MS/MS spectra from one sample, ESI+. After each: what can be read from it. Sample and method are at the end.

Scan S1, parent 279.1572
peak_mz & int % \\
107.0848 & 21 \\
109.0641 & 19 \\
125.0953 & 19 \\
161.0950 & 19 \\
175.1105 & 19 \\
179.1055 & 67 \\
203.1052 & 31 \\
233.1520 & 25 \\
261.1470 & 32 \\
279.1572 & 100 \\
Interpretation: The ion is C16H23O4+. tR 6.4 min.
Peak assignments: 107.0848 C8H11+ (C8H12O4 lost); 109.0641 C7H9O+ (C9H14O3 lost); 125.0953 C8H13O+ (C8H10O3 lost); 161.0950 C11H13O+ (C5H10O3 lost); 175.1105 C12H15O+ (C4H8O3 lost); 179.1055 C11H15O2+ (C5H8O2 lost); 203.1052 C13H15O2+ (C3H8O2 lost); 233.1520 C15H21O2+ (CH2O2 lost); 261.1470 C16H21O3+ (H2O lost); 279.1572 C16H23O4+ (precursor)

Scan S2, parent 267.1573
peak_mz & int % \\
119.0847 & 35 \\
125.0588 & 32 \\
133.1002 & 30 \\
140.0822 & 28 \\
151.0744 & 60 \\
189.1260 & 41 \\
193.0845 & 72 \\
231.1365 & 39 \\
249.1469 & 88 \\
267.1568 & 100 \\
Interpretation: The ion is C15H23O4+. tR 6.8 min.
Peak assignments: 119.0847 C9H11+ (C6H12O4 lost); 125.0588 C7H9O2+ (C8H14O2 lost); 133.1002 C10H13+ (C5H10O4 lost); 151.0744 C9H11O2+ (C6H12O2 lost); 189.1260 C13H17O+ (C2H6O3 lost); 193.0845 C11H13O3+ (C4H10O lost); 231.1365 C15H19O2+ (2 H2O lost); 249.1469 C15H21O3+ (H2O lost); 267.1568 C15H23O4+ (precursor)

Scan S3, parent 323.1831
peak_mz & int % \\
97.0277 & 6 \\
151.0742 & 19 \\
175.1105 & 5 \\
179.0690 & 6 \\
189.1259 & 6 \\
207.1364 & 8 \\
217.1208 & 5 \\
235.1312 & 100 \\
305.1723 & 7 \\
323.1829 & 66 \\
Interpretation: The ion is C18H27O5+. tR 6.4 min.
Peak assignments: 97.0277 C5H5O2+; 151.0742 C9H11O2+ (C9H16O3 lost); 175.1105 C12H15O+ (C6H12O4 lost); 179.0690 C10H11O3+ (C8H16O2 lost); 189.1259 C13H17O+ (C5H10O4 lost); 207.1364 C13H19O2+ (C5H8O3 lost); 217.1208 C14H17O2+ (C4H10O3 lost); 235.1312 C14H19O3+ (C4H8O2 lost); 305.1723 C18H25O4+ (H2O lost); 323.1829 C18H27O5+ (precursor)

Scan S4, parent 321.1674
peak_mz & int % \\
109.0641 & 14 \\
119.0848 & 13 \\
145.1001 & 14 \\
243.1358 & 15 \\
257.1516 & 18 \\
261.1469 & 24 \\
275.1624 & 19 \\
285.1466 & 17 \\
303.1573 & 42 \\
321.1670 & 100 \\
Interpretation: Ion C18H25O5+, likely [M+H]+ of C18H24O5; structure open. tR 6.5 min.
Peak assignments: 109.0641 C7H9O+; 119.0848 C9H11+; 145.1001 C11H13+ (C7H12O5 lost); 243.1358 C16H19O2+ (C2H6O3 lost); 257.1516 C17H21O2+ (CH2O2 + H2O lost); 261.1469 C16H21O3+ (C2H4O2 lost); 275.1624 C17H23O3+ (CH2O2 lost); 285.1466 C18H21O3+ (2 H2O lost); 303.1573 C18H23O4+ (H2O lost); 321.1670 C18H25O5+ (precursor)

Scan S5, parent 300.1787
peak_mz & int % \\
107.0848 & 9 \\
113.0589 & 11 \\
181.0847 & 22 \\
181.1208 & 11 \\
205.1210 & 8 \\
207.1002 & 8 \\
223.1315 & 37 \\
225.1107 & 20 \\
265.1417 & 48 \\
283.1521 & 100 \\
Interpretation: Ion C15H26NO5+, likely [M+NH4]+ of C15H22O5; structure open. tR 6.5 min.
Peak assignments: 107.0848 C8H11+ (C7H15NO5 lost); 113.0589 C6H9O2+ (C9H17NO3 lost); 181.0847 C10H13O3+ (C5H13NO2 lost); 181.1208 C11H17O2+ (C4H9NO3 lost); 205.1210 C13H17O2+ (C2H9NO3 lost); 207.1002 C12H15O3+ (C3H11NO2 lost); 223.1315 C13H19O3+ (C2H7NO2 lost); 225.1107 C12H17O4+ (C3H9NO lost); 265.1417 C15H21O4+ (H2O + NH3 lost); 283.1521 C15H23O5+ (NH3 lost)

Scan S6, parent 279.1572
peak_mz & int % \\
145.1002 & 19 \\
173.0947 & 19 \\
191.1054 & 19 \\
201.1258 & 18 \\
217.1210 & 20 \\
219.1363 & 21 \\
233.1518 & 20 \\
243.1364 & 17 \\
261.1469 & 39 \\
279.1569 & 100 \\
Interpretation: The ion is C16H23O4+. tR 6.7 min.
Peak assignments: 145.1002 C11H13+ (C5H10O4 lost); 173.0947 C12H13O+ (C4H10O3 lost); 191.1054 C12H15O2+ (C4H8O2 lost); 201.1258 C14H17O+ (C2H6O3 lost); 217.1210 C14H17O2+ (C2H6O2 lost); 219.1363 C14H19O2+ (C2H4O2 lost); 233.1518 C15H21O2+ (CH2O2 lost); 243.1364 C16H19O2+ (2 H2O lost); 261.1469 C16H21O3+ (H2O lost); 279.1569 C16H23O4+ (precursor)

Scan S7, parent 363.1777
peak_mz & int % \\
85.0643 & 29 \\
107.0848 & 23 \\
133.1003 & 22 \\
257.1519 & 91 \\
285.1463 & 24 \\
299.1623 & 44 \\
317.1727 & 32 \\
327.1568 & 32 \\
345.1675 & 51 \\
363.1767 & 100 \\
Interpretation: Ion C20H27O6+, likely [M+H]+ of C20H26O6; structure open. tR 6.8 min.
Peak assignments: 85.0643 C5H9O+; 107.0848 C8H11+; 133.1003 C10H13+; 257.1519 C17H21O2+ (C3H6O4 lost); 285.1463 C18H21O3+ (C2H6O3 lost); 299.1623 C19H23O3+ (CH2O2 + H2O lost); 317.1727 C19H25O4+ (CH2O2 lost); 327.1568 C20H23O4+ (2 H2O lost); 345.1675 C20H25O5+ (H2O lost); 363.1767 C20H27O6+ (precursor)

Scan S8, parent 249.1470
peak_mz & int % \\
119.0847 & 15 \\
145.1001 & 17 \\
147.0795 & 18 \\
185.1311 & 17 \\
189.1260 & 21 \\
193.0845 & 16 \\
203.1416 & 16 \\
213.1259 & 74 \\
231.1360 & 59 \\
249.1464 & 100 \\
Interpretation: The ion is C15H21O3+. tR 6.5 min.
Peak assignments: 119.0847 C9H11+ (C6H10O3 lost); 145.1001 C11H13+ (C4H8O3 lost); 147.0795 C10H11O+ (C5H10O2 lost); 185.1311 C14H17+ (CH2O2 + H2O lost); 189.1260 C13H17O+ (C2H4O2 lost); 193.0845 C11H13O3+ (C4H8 lost); 203.1416 C14H19O+ (CH2O2 lost); 213.1259 C15H17O+ (2 H2O lost); 231.1360 C15H19O2+ (H2O lost); 249.1464 C15H21O3+ (precursor)

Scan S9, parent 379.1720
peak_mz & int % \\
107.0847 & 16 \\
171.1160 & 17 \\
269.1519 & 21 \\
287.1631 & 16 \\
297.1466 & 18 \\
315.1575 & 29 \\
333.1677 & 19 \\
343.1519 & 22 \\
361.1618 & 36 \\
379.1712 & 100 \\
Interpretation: Ion C20H27O7+, likely [M+H]+ of C20H26O7; structure open. tR 6.2 min.
Peak assignments: 107.0847 C8H11+; 171.1160 C13H15+; 269.1519 C18H21O2+ (C2H6O5 lost); 287.1631 C18H23O3+ (C2H4O4 lost); 297.1466 C19H21O3+ (CH6O4 lost); 315.1575 C19H23O4+ (CH2O2 + H2O lost); 333.1677 C19H25O5+ (CH2O2 lost); 343.1519 C20H23O5+ (2 H2O lost); 361.1618 C20H25O6+ (H2O lost); 379.1712 C20H27O7+ (precursor)

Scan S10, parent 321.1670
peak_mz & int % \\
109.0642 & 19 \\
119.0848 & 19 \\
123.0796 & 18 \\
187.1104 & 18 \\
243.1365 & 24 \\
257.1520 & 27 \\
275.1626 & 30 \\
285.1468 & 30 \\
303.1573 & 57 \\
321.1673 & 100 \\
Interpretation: Ion C18H25O5+, likely [M+H]+ of C18H24O5; structure open. tR 6.2 min.
Peak assignments: 109.0642 C7H9O+; 119.0848 C9H11+; 123.0796 C8H11O+ (C10H14O4 lost); 187.1104 C13H15O+ (C5H10O4 lost); 243.1365 C16H19O2+ (C2H6O3 lost); 257.1520 C17H21O2+ (CH2O2 + H2O lost); 275.1626 C17H23O3+ (CH2O2 lost); 285.1468 C18H21O3+ (2 H2O lost); 303.1573 C18H23O4+ (H2O lost); 321.1673 C18H25O5+ (precursor)

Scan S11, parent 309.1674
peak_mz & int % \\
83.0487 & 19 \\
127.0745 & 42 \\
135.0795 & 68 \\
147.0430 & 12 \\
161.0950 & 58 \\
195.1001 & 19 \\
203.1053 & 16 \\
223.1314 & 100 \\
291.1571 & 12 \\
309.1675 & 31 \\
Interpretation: Tentative composition C17H25O5+. tR 6.2 min.
Peak assignments: 83.0487 C5H7O+; 127.0745 C7H11O2+ (C10H14O3 lost); 135.0795 C9H11O+ (C8H14O4 lost); 147.0430 C9H7O2+ (C8H18O3 lost); 161.0950 C11H13O+ (C6H12O4 lost); 195.1001 C11H15O3+ (C6H10O2 lost); 203.1053 C13H15O2+ (C4H10O3 lost); 223.1314 C13H19O3+ (C4H6O2 lost); 291.1571 C17H23O4+ (H2O lost); 309.1675 C17H25O5+ (precursor)

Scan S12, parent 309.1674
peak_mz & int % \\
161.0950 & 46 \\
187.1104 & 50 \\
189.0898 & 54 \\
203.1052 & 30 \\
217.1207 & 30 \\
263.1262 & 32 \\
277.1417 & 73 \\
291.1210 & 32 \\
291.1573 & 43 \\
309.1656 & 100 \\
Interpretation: Unassigned. tR 6.1 min.

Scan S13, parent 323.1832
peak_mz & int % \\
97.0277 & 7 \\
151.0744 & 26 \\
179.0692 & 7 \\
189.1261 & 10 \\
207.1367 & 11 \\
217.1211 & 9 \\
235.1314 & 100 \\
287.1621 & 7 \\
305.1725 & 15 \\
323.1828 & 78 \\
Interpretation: The ion is C18H27O5+. tR 6.5 min.
Peak assignments: 97.0277 C5H5O2+; 151.0744 C9H11O2+ (C9H16O3 lost); 179.0692 C10H11O3+ (C8H16O2 lost); 189.1261 C13H17O+ (C5H10O4 lost); 207.1367 C13H19O2+ (C5H8O3 lost); 217.1211 C14H17O2+ (C4H10O3 lost); 235.1314 C14H19O3+ (C4H8O2 lost); 287.1621 C18H23O3+ (2 H2O lost); 305.1725 C18H25O4+ (H2O lost); 323.1828 C18H27O5+ (precursor)

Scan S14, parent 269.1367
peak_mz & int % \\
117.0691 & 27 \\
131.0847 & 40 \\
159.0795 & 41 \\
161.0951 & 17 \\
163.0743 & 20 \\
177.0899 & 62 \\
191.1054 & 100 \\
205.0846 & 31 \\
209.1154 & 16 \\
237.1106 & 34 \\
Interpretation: Ion C14H21O5+, likely [M+H]+ of C14H20O5; structure open. tR 6.5 min.
Peak assignments: 117.0691 C9H9+ (C5H12O5 lost); 131.0847 C10H11+ (C4H10O5 lost); 159.0795 C11H11O+ (C3H10O4 lost); 161.0951 C11H13O+ (C3H8O4 lost); 163.0743 C10H11O2+ (C4H10O3 lost); 177.0899 C11H13O2+ (C3H8O3 lost); 191.1054 C12H15O2+ (C2H6O3 lost); 205.0846 C12H13O3+ (C2H8O2 lost); 209.1154 C12H17O3+ (C2H4O2 lost); 237.1106 C13H17O4+ (CH4O lost)

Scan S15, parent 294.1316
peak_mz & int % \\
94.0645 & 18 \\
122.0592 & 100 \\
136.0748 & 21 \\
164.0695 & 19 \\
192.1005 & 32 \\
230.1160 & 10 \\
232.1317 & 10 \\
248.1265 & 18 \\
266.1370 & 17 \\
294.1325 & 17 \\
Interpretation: The ion is C15H20NO5+. tR 6.3 min.
Peak assignments: 94.0645 C6H8N+; 122.0592 C7H8NO+ (C8H12O4 lost); 136.0748 C8H10NO+ (C7H10O4 lost); 164.0695 C9H10NO2+ (C6H10O3 lost); 192.1005 C11H14NO2+ (C4H6O3 lost); 230.1160 C14H16NO2+ (CH2O2 + H2O lost); 232.1317 C14H18NO2+ (CH2O3 lost); 248.1265 C14H18NO3+ (CH2O2 lost); 266.1370 C14H20NO4+ (CO lost); 294.1325 C15H20NO5+ (precursor)

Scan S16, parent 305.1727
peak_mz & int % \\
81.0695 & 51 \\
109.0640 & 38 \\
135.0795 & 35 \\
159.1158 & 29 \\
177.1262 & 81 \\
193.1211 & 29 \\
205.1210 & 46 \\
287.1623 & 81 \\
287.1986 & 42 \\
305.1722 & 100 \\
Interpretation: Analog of Rupestonic acid (C=C(C(=O)O)C1CCC(C)C2CC(=O)C(C)=C2C1); mass difference +56.0262, +C3H4O. So [M+H]+ of C18H24O4. The link is tentative. tR 6.8 min.
Peak assignments: 81.0695 C6H9+; 109.0640 C7H9O+ (C11H16O3 lost); 135.0795 C9H11O+ (C9H14O3 lost); 159.1158 C12H15+ (C6H10O4 lost); 177.1262 C12H17O+ (C6H8O3 lost); 287.1623 C18H23O3+ (H2O lost); 305.1722 C18H25O4+ (precursor)

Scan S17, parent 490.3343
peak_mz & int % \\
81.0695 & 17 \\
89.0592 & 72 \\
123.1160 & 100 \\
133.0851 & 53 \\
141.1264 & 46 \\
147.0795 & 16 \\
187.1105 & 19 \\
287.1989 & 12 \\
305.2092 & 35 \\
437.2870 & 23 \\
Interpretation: Ion C25H48NO8+, likely [M+NH4]+ of C25H44O8; structure open. tR 6.3 min.
Peak assignments: 81.0695 C6H9+; 89.0592 C4H9O2+; 123.1160 C9H15+; 133.0851 C6H13O3+; 141.1264 C9H17O+; 147.0795 C10H11O+; 187.1105 C13H15O+; 437.2870 C25H41O6+ (2 H2O + NH3 lost)

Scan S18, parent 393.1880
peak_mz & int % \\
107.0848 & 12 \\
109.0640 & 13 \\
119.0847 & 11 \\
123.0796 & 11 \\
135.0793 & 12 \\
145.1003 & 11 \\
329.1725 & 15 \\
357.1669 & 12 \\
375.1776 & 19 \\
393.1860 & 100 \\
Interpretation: Ion C21H29O7+, likely [M+H]+ of C21H28O7; structure open. tR 6.6 min.
Peak assignments: 107.0848 C8H11+; 109.0640 C7H9O+; 119.0847 C9H11+; 123.0796 C8H11O+; 135.0793 C9H11O+; 145.1003 C11H13+; 329.1725 C20H25O4+ (CH2O2 + H2O lost); 357.1669 C21H25O5+ (2 H2O lost); 375.1776 C21H27O6+ (H2O lost); 393.1860 C21H29O7+ (precursor)

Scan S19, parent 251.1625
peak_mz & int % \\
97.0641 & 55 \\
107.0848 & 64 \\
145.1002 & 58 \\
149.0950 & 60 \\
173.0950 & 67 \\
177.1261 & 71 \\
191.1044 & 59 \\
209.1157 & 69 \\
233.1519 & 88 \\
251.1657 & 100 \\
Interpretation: Unknown. tR 6.7 min.

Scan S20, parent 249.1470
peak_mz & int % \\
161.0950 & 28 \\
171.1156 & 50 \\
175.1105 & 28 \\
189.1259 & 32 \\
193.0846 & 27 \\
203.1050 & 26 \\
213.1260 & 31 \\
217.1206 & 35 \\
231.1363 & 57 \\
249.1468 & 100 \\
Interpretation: The ion is C15H21O3+. tR 6.7 min.
Peak assignments: 161.0950 C11H13O+ (C4H8O2 lost); 171.1156 C13H15+ (C2H6O3 lost); 175.1105 C12H15O+ (C3H6O2 lost); 189.1259 C13H17O+ (C2H4O2 lost); 193.0846 C11H13O3+ (C4H8 lost); 203.1050 C13H15O2+ (C2H6O lost); 213.1260 C15H17O+ (2 H2O lost); 217.1206 C14H17O2+ (CH4O lost); 231.1363 C15H19O2+ (H2O lost); 249.1468 C15H21O3+ (precursor)

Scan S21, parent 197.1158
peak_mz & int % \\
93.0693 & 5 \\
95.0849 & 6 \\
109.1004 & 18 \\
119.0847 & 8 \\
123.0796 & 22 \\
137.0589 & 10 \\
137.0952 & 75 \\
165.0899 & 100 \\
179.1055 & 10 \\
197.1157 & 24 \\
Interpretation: The ion is C11H17O3+. tR 6.6 min.
Peak assignments: 93.0693 C7H9+ (C4H8O3 lost); 95.0849 C7H11+ (C4H6O3 lost); 109.1004 C8H13+ (C3H4O3 lost); 119.0847 C9H11+ (C2H6O3 lost); 123.0796 C8H11O+ (C3H6O2 lost); 137.0589 C8H9O2+ (C3H8O lost); 137.0952 C9H13O+ (C2H4O2 lost); 165.0899 C10H13O2+ (CH4O lost); 179.1055 C11H15O2+ (H2O lost); 197.1157 C11H17O3+ (precursor)

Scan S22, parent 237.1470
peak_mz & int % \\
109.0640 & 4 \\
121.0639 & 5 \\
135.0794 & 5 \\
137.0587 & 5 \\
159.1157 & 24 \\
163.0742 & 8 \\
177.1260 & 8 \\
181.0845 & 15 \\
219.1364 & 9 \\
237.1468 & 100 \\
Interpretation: Ion C14H21O3+, likely [M+H]+ of C14H20O3; structure open. tR 6.3 min.
Peak assignments: 109.0640 C7H9O+ (C7H12O2 lost); 121.0639 C8H9O+ (C6H12O2 lost); 135.0794 C9H11O+ (C5H10O2 lost); 137.0587 C8H9O2+ (C6H12O lost); 159.1157 C12H15+ (C2H6O3 lost); 163.0742 C10H11O2+ (C4H10O lost); 177.1260 C12H17O+ (C2H4O2 lost); 181.0845 C10H13O3+ (C4H8 lost); 219.1364 C14H19O2+ (H2O lost); 237.1468 C14H21O3+ (precursor)

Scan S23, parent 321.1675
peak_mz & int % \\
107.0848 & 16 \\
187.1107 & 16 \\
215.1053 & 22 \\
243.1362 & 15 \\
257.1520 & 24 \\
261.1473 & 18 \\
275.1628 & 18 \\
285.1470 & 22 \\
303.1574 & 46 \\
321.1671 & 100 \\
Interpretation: Ion C18H25O5+, likely [M+H]+ of C18H24O5; structure open. tR 6.7 min.
Peak assignments: 107.0848 C8H11+; 187.1107 C13H15O+ (C5H10O4 lost); 215.1053 C14H15O2+ (C4H10O3 lost); 243.1362 C16H19O2+ (C2H6O3 lost); 257.1520 C17H21O2+ (CH2O2 + H2O lost); 261.1473 C16H21O3+ (C2H4O2 lost); 275.1628 C17H23O3+ (CH2O2 lost); 285.1470 C18H21O3+ (2 H2O lost); 303.1574 C18H23O4+ (H2O lost); 321.1671 C18H25O5+ (precursor)

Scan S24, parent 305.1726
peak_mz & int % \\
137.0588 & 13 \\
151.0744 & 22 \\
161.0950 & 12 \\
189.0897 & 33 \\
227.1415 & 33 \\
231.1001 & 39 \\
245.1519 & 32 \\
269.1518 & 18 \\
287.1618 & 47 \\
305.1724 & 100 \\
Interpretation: The ion is C18H25O4+. tR 6.6 min.
Peak assignments: 137.0588 C8H9O2+ (C10H16O2 lost); 151.0744 C9H11O2+ (C9H14O2 lost); 161.0950 C11H13O+ (C7H12O3 lost); 189.0897 C12H13O2+ (C6H12O2 lost); 227.1415 C16H19O+ (C2H6O3 lost); 231.1001 C14H15O3+ (C4H10O lost); 245.1519 C16H21O2+ (C2H4O2 lost); 269.1518 C18H21O2+ (2 H2O lost); 287.1618 C18H23O3+ (H2O lost); 305.1724 C18H25O4+ (precursor)

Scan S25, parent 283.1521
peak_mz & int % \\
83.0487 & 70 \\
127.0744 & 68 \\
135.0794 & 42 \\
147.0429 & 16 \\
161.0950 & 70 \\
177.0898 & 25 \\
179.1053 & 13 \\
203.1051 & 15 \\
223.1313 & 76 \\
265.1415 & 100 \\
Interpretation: The ion is C15H23O5+. tR 6.0 min.
Peak assignments: 83.0487 C5H7O+; 127.0744 C7H11O2+ (C8H12O3 lost); 135.0794 C9H11O+ (C6H12O4 lost); 147.0429 C9H7O2+ (C6H16O3 lost); 161.0950 C11H13O+ (C4H10O4 lost); 177.0898 C11H13O2+ (C4H10O3 lost); 179.1053 C11H15O2+ (C4H8O3 lost); 203.1051 C13H15O2+ (C2H8O3 lost); 223.1313 C13H19O3+ (C2H4O2 lost); 265.1415 C15H21O4+ (H2O lost)

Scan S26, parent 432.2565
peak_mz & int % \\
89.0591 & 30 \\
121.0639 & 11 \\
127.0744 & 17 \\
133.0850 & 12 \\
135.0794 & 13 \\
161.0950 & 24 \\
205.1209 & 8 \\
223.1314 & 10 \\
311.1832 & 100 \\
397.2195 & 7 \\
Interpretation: Ion C21H38NO8+, likely [M+NH4]+ of C21H34O8; structure open. tR 6.5 min.
Peak assignments: 89.0591 C4H9O2+; 121.0639 C8H9O+; 127.0744 C7H11O2+; 133.0850 C6H13O3+; 135.0794 C9H11O+; 161.0950 C11H13O+; 205.1209 C13H17O2+; 223.1314 C13H19O3+; 311.1832 C17H27O5+ (C4H11NO3 lost); 397.2195 C21H33O7+ (H2O + NH3 lost)

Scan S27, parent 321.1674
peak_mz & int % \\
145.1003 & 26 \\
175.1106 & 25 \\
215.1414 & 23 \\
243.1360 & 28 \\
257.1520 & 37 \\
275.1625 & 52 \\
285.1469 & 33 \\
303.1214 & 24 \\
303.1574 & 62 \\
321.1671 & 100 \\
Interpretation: Ion C18H25O5+, likely [M+H]+ of C18H24O5; structure open. tR 6.0 min.
Peak assignments: 145.1003 C11H13+ (C7H12O5 lost); 175.1106 C12H15O+ (C6H10O4 lost); 215.1414 C15H19O+ (C3H6O4 lost); 243.1360 C16H19O2+ (C2H6O3 lost); 257.1520 C17H21O2+ (CH2O2 + H2O lost); 275.1625 C17H23O3+ (CH2O2 lost); 285.1469 C18H21O3+ (2 H2O lost); 303.1574 C18H23O4+ (H2O lost); 321.1671 C18H25O5+ (precursor)

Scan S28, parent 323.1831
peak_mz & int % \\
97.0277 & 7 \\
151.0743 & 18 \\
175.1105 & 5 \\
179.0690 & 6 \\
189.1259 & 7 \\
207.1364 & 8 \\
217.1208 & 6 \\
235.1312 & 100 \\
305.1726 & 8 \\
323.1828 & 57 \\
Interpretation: The ion is C18H27O5+. tR 6.1 min.
Peak assignments: 97.0277 C5H5O2+; 151.0743 C9H11O2+ (C9H16O3 lost); 175.1105 C12H15O+ (C6H12O4 lost); 179.0690 C10H11O3+ (C8H16O2 lost); 189.1259 C13H17O+ (C5H10O4 lost); 207.1364 C13H19O2+ (C5H8O3 lost); 217.1208 C14H17O2+ (C4H10O3 lost); 235.1312 C14H19O3+ (C4H8O2 lost); 305.1726 C18H25O4+ (H2O lost); 323.1828 C18H27O5+ (precursor)

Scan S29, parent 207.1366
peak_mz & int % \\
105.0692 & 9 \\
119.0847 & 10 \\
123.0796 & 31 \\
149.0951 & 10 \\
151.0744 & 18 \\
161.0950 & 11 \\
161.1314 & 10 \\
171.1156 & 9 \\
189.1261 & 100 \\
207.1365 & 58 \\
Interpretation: The ion is C13H19O2+. tR 6.2 min.
Peak assignments: 105.0692 C8H9+ (C5H10O2 lost); 119.0847 C9H11+ (C4H8O2 lost); 123.0796 C8H11O+ (C5H8O lost); 149.0951 C10H13O+ (C3H6O lost); 151.0744 C9H11O2+ (C4H8 lost); 161.0950 C11H13O+ (C2H6O lost); 161.1314 C12H17+ (CH2O2 lost); 171.1156 C13H15+ (2 H2O lost); 189.1261 C13H17O+ (H2O lost); 207.1365 C13H19O2+ (precursor)

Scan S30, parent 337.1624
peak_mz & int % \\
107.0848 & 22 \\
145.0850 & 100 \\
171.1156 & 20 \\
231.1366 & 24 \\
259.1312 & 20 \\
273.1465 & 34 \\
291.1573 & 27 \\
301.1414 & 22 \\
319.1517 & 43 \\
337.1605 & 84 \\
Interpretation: Ion C18H25O6+, likely [M+H]+ of C18H24O6; structure open. tR 6.5 min.
Peak assignments: 107.0848 C8H11+; 145.0850 C7H13O3+ (C11H12O3 lost); 171.1156 C13H15+ (C5H10O6 lost); 231.1366 C15H19O2+ (C3H6O4 lost); 259.1312 C16H19O3+ (C2H6O3 lost); 273.1465 C17H21O3+ (CH2O2 + H2O lost); 291.1573 C17H23O4+ (CH2O2 lost); 301.1414 C18H21O4+ (2 H2O lost); 319.1517 C18H23O5+ (H2O lost); 337.1605 C18H25O6+ (precursor)

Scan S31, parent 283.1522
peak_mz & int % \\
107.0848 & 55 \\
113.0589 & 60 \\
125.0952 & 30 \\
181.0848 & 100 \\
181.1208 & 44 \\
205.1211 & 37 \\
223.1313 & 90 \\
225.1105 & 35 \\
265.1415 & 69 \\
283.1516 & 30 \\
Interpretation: The ion is C15H23O5+. tR 6.5 min.
Peak assignments: 107.0848 C8H11+ (C7H12O5 lost); 113.0589 C6H9O2+ (C9H14O3 lost); 125.0952 C8H13O+ (C7H10O4 lost); 181.0848 C10H13O3+ (C5H10O2 lost); 181.1208 C11H17O2+ (C4H6O3 lost); 205.1211 C13H17O2+ (C2H6O3 lost); 223.1313 C13H19O3+ (C2H4O2 lost); 225.1105 C12H17O4+ (C3H6O lost); 265.1415 C15H21O4+ (H2O lost); 283.1516 C15H23O5+ (precursor)

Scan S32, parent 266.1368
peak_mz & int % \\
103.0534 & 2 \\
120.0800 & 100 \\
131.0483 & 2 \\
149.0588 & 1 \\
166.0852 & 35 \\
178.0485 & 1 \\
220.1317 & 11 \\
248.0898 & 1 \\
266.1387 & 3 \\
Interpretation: The ion is C14H20NO4+. tR 6.2 min.
Peak assignments: 120.0800 C8H10N+ (C6H10O4 lost); 166.0852 C9H12NO2+ (C5H8O2 lost); 220.1317 C13H18NO2+ (CH2O2 lost); 266.1387 C14H20NO4+ (precursor)

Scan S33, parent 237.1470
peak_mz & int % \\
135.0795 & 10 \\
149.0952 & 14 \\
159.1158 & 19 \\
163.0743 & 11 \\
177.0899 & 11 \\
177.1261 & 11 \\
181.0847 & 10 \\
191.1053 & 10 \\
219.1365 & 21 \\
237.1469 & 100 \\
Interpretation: The ion is C14H21O3+. tR 6.4 min.
Peak assignments: 135.0795 C9H11O+ (C5H10O2 lost); 149.0952 C10H13O+ (C4H8O2 lost); 159.1158 C12H15+ (C2H6O3 lost); 163.0743 C10H11O2+ (C4H10O lost); 177.0899 C11H13O2+ (C3H8O lost); 177.1261 C12H17O+ (C2H4O2 lost); 181.0847 C10H13O3+ (C4H8 lost); 191.1053 C12H15O2+ (C2H6O lost); 219.1365 C14H19O2+ (H2O lost); 237.1469 C14H21O3+ (precursor)

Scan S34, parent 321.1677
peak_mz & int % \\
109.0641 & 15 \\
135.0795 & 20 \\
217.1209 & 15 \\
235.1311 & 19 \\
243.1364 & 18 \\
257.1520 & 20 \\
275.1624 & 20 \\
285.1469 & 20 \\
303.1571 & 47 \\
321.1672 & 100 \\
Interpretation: The ion is C18H25O5+. tR 6.6 min.
Peak assignments: 109.0641 C7H9O+; 135.0795 C9H11O+ (C9H14O4 lost); 217.1209 C14H17O2+ (C4H8O3 lost); 235.1311 C14H19O3+ (C4H6O2 lost); 243.1364 C16H19O2+ (C2H6O3 lost); 257.1520 C17H21O2+ (CH2O2 + H2O lost); 275.1624 C17H23O3+ (CH2O2 lost); 285.1469 C18H21O3+ (2 H2O lost); 303.1571 C18H23O4+ (H2O lost); 321.1672 C18H25O5+ (precursor)

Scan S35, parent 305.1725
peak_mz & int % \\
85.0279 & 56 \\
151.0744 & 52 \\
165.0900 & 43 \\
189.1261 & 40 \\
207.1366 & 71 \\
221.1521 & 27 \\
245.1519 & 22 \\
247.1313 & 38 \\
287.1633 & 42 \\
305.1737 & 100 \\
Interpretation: The ion is C18H25O4+. tR 6.5 min.
Peak assignments: 85.0279 C4H5O2+; 151.0744 C9H11O2+ (C9H14O2 lost); 165.0900 C10H13O2+ (C8H12O2 lost); 189.1261 C13H17O+ (C5H8O3 lost); 207.1366 C13H19O2+ (C5H6O2 lost); 221.1521 C14H21O2+ (C4H4O2 lost); 245.1519 C16H21O2+ (C2H4O2 lost); 247.1313 C15H19O3+ (C3H6O lost); 305.1737 C18H25O4+ (precursor)

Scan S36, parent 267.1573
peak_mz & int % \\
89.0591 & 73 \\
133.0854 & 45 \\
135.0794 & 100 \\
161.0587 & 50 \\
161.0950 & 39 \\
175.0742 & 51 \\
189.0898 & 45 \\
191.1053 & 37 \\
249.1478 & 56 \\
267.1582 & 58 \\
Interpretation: The ion is C15H23O4+. tR 6.4 min.
Peak assignments: 135.0794 C9H11O+ (C6H12O3 lost); 161.0950 C11H13O+ (C4H10O3 lost); 189.0898 C12H13O2+ (C3H10O2 lost); 191.1053 C12H15O2+ (C3H8O2 lost); 249.1478 C15H21O3+ (H2O lost); 267.1582 C15H23O4+ (precursor)

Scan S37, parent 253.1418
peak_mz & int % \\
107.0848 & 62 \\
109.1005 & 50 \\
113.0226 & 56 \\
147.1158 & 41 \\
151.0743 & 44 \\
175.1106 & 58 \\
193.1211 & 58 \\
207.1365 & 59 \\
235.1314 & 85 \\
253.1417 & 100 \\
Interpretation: The ion is C14H21O4+. tR 6.3 min.
Peak assignments: 107.0848 C8H11+ (C6H10O4 lost); 109.1005 C8H13+ (C6H8O4 lost); 113.0226 C5H5O3+ (C9H16O lost); 147.1158 C11H15+ (C3H6O4 lost); 151.0743 C9H11O2+ (C5H10O2 lost); 175.1106 C12H15O+ (C2H6O3 lost); 193.1211 C12H17O2+ (C2H4O2 lost); 207.1365 C13H19O2+ (CH2O2 lost); 235.1314 C14H19O3+ (H2O lost); 253.1417 C14H21O4+ (precursor)

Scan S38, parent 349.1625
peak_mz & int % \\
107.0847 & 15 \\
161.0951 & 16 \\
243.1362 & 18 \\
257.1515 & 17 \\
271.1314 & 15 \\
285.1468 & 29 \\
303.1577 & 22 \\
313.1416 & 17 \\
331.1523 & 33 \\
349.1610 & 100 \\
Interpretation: Ion C19H25O6+, likely [M+H]+ of C19H24O6; structure open. tR 6.0 min.
Peak assignments: 107.0847 C8H11+; 161.0951 C11H13O+ (C8H12O5 lost); 243.1362 C16H19O2+ (C3H6O4 lost); 257.1515 C17H21O2+ (C2H4O4 lost); 271.1314 C17H19O3+ (C2H6O3 lost); 285.1468 C18H21O3+ (CH2O2 + H2O lost); 303.1577 C18H23O4+ (CH2O2 lost); 313.1416 C19H21O4+ (2 H2O lost); 331.1523 C19H23O5+ (H2O lost); 349.1610 C19H25O6+ (precursor)

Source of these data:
Source given for the study: environmental samples
Instrument: Q Exactive
Preparation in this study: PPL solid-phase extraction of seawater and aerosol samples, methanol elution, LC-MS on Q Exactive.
Study design: Non-targeted metabolomics of solid-phase extracted dissolved organic matter from seawater and sea spray aerosol produced in a marine aerosol reactor tank during induced phytoplankton blooms. Samples come from several bloom stages and blanks.
Time: bloom 3
Material: seawater dissolved organic matter
Extract: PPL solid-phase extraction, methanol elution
Study: IIN - MART2018 Sea Spray Aerosol
